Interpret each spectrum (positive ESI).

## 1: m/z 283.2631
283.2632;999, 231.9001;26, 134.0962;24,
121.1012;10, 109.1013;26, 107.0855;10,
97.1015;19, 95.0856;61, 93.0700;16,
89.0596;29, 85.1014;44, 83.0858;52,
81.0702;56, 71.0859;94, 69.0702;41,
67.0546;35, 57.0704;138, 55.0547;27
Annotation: The ion is C18H35O2+. RT = 8.2 min.
Fragment ions: m/z 55.0547 C4H7+; m/z 57.0704 C4H9+; m/z 67.0546 C5H7+; m/z 69.0702 C5H9+; m/z 71.0859 C5H11+; m/z 81.0702 C6H9+; m/z 83.0858 C6H11+; m/z 85.1014 C6H13+; m/z 93.0700 C7H9+; m/z 95.0856 C7H11+; m/z 97.1015 C7H13+; m/z 107.0855 C8H11+; m/z 109.1013 C8H13+; m/z 283.2632 precursor

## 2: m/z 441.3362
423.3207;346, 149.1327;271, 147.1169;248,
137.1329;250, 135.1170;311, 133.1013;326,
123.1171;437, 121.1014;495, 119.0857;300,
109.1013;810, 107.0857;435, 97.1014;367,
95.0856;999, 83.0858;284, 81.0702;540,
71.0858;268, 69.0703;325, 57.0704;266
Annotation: Level 3: related to the [M+H-H2O]+ ion of enoxolone, CC1(C(=O)O)CCC2(C)CCC3(C)C(=CC(=O)C4C5(C)CCC(O)C(C)(C)C5CCC43C)C2C1, with -C (-12.0000 Da). That gives C29H45O3+. Treat the relationship as a lead only. RT = 8.2 min.
Fragment ions: m/z 57.0704 C4H9+; m/z 69.0703 C5H9+; m/z 71.0858 C5H11+; m/z 81.0702 C6H9+; m/z 83.0858 C6H11+; m/z 95.0856 C7H11+; m/z 97.1014 C7H13+; m/z 107.0857 C8H11+; m/z 109.1013 C8H13+; m/z 119.0857 C9H11+; m/z 123.1171 C9H15+; m/z 135.1170 C10H15+; m/z 137.1329 C10H17+; m/z 147.1169 C11H15+; m/z 149.1327 C11H17+

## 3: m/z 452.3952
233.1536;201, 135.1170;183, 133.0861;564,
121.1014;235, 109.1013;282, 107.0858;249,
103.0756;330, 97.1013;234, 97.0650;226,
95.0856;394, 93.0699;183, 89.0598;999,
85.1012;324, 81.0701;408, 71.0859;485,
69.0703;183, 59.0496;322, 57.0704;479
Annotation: Ion C24H54NO6+, likely [M+NH4]+ of C24H50O6; structure open. Class: Organooxygen compounds. RT = 8.0 min.
Fragment ions: m/z 57.0704 C4H9+; m/z 59.0496 C3H7O+; m/z 69.0703 C5H9+; m/z 71.0859 C5H11+; m/z 81.0701 C6H9+; m/z 85.1012 C6H13+; m/z 93.0699 C7H9+; m/z 95.0856 C7H11+; m/z 97.0650 C6H9O+; m/z 97.1013 C7H13+; m/z 103.0756 C5H11O2+; m/z 107.0858 C8H11+; m/z 109.1013 C8H13+; m/z 135.1170 C10H15+
Chance of each structure for C24H50O6 [M+NH4]+: CCCCCCCCCCCCCCOCCOCCOCCOCCOCCO (46%); other (54%)

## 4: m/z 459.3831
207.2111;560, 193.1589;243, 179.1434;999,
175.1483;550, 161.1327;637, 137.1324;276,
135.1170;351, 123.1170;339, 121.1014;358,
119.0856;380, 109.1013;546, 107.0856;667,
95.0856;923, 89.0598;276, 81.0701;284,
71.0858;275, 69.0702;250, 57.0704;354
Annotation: The ion is C30H51O3+. RT = 8.2 min.
Fragment ions: m/z 57.0704 C4H9+; m/z 69.0702 C5H9+; m/z 71.0858 C5H11+; m/z 81.0701 C6H9+; m/z 95.0856 C7H11+; m/z 107.0856 C8H11+; m/z 109.1013 C8H13+; m/z 119.0856 C9H11+; m/z 123.1170 C9H15+; m/z 135.1170 C10H15+; m/z 137.1324 C10H17+; m/z 161.1327 C12H17+; m/z 175.1483 C13H19+; m/z 179.1434 C12H19O+; m/z 193.1589 C13H21O+; m/z 207.2111 C15H27+

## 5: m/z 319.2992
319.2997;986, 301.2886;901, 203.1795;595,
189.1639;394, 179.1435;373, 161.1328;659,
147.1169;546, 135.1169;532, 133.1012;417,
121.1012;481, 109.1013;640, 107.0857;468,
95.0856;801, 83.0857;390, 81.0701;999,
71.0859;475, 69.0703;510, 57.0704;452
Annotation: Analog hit: FA 18:1 | [M+H-H2O]+ | delta +54.0470 | +C4H6. That gives C22H39O+. The formula is firmer than the structure. RT = 8.1 min.
Fragment ions: m/z 57.0704 C4H9+; m/z 69.0703 C5H9+; m/z 71.0859 C5H11+; m/z 81.0701 C6H9+; m/z 83.0857 C6H11+; m/z 95.0856 C7H11+; m/z 107.0857 C8H11+; m/z 109.1013 C8H13+; m/z 135.1169 C10H15+; m/z 147.1169 C11H15+; m/z 161.1328 C12H17+; m/z 179.1435 C12H19O+; m/z 189.1639 C14H21+; m/z 203.1795 C15H23+; m/z 301.2886 C22H37+; m/z 319.2997 precursor

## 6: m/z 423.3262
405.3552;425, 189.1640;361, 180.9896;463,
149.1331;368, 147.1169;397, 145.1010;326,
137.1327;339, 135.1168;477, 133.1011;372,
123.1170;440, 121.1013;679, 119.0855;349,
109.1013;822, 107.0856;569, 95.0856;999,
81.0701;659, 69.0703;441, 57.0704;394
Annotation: The ion is C29H43O2+. Class: Prenol lipids. RT = 8.2 min.
Fragment ions: m/z 57.0704 C4H9+; m/z 69.0703 C5H9+; m/z 81.0701 C6H9+; m/z 95.0856 C7H11+; m/z 107.0856 C8H11+; m/z 109.1013 C8H13+; m/z 119.0855 C9H11+; m/z 123.1170 C9H15+; m/z 135.1168 C10H15+; m/z 137.1327 C10H17+; m/z 145.1010 C11H13+; m/z 147.1169 C11H15+; m/z 149.1331 C11H17+; m/z 189.1640 C14H21+

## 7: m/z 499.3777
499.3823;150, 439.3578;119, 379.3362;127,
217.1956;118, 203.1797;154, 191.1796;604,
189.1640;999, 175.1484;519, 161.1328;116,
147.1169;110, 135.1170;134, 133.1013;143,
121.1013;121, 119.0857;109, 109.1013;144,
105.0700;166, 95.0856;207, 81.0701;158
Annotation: The ion is C32H51O4+. Class: Prenol lipids. RT = 8.2 min.
Fragment ions: m/z 81.0701 C6H9+; m/z 95.0856 C7H11+; m/z 105.0700 C8H9+; m/z 109.1013 C8H13+; m/z 119.0857 C9H11+; m/z 135.1170 C10H15+; m/z 147.1169 C11H15+; m/z 161.1328 C12H17+; m/z 175.1484 C13H19+; m/z 189.1640 C14H21+; m/z 191.1796 C14H23+; m/z 203.1797 C15H23+; m/z 217.1956 C16H25+; m/z 379.3362 C28H43+; m/z 439.3578 C30H47O2+; m/z 499.3823 precursor

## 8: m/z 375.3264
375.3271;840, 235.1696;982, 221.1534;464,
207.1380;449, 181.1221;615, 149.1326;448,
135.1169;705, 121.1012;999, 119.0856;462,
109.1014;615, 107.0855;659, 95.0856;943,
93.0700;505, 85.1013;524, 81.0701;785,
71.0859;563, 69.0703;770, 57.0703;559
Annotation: C25H43O2+ fits the precursor and fragments; [M+H]+ of C25H42O2. Structure not assigned. RT = 8.1 min.
Fragment ions: m/z 57.0703 C4H9+; m/z 69.0703 C5H9+; m/z 71.0859 C5H11+; m/z 81.0701 C6H9+; m/z 85.1013 C6H13+; m/z 93.0700 C7H9+; m/z 95.0856 C7H11+; m/z 107.0855 C8H11+; m/z 109.1014 C8H13+; m/z 119.0856 C9H11+; m/z 135.1169 C10H15+; m/z 149.1326 C11H17+; m/z 181.1221 C11H17O2+; m/z 207.1380 C13H19O2+; m/z 221.1534 C14H21O2+; m/z 235.1696 C15H23O2+; m/z 375.3271 precursor

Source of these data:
Species: Homo sapiens
Acquired on: Q Exactive
Material: feces
Extract: 90% methanol
Swab type: S3
Method: C18 RP-UHPLC Q Exactive positive
Project: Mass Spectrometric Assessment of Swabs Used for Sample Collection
